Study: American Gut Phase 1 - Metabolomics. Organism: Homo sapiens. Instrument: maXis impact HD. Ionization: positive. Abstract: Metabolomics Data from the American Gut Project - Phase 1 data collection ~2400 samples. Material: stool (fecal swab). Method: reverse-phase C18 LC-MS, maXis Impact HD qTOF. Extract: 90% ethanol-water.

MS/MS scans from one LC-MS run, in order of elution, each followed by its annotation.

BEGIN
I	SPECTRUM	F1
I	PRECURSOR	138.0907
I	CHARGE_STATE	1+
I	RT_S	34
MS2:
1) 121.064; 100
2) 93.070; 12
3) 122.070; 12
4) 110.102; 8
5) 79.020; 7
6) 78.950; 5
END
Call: Composition C8H12NO+; not identified further. Confidence 1.00.
Peak assignments: 121.064 = C8H9O+ loss of NH3; 93.070 = C7H9+ loss of CH3NO

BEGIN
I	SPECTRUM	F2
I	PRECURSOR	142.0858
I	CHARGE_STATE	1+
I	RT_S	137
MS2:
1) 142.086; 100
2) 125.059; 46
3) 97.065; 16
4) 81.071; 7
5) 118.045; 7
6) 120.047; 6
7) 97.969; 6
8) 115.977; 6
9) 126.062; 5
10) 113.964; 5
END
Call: Composition C7H12NO2+; not identified further. Confidence 0.99.
Peak assignments: 142.086 = C7H12NO2+ (precursor); 125.059 = C7H9O2+ loss of NH3; 97.065 = C6H9O+ loss of CH3NO

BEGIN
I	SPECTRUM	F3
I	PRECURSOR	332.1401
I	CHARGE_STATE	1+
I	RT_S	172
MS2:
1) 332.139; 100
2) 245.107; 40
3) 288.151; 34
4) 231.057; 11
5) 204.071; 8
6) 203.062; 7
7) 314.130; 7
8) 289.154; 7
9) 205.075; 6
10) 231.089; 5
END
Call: Ion C17H19FN3O3+, likely [M+H]+ of C17H18FN3O3; structure open. Confidence 0.95.
Peak assignments: 332.139 = C17H19FN3O3+ (precursor); 314.130 = C17H17FN3O2+ loss of H2O; 288.151 = C16H19FN3O+ loss of CO2; 231.089 = C13H13NO3+•; 231.057 = C12H8FN2O2+; 203.062 = C11H8FN2O+

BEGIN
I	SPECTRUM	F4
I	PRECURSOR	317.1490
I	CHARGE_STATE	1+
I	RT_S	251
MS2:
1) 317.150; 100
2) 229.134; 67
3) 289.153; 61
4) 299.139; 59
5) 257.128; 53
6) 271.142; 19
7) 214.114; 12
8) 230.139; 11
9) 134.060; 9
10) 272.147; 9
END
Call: Composition C17H21N2O4+; not identified further. Confidence 1.00.
Peak assignments: 317.150 = C17H21N2O4+ (precursor); 299.139 = C17H19N2O3+ loss of H2O; 289.153 = C16H21N2O3+ loss of CO; 271.142 = C16H19N2O2+ loss of CH2O2; 257.128 = C15H17N2O2+ loss of C2H4O2; 229.134 = C14H17N2O+ loss of C3H4O3; 134.060 = C8H8NO+

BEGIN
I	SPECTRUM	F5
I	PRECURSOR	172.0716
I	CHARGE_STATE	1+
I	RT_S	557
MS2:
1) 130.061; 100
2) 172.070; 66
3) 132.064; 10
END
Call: Ion C6H10N3O3+, likely [M+H]+ of C6H9N3O3; structure open. Confidence 0.91.
Peak assignments: 172.070 = C6H10N3O3+ (precursor); 130.061 = C4H8N3O2+ loss of C2H2O
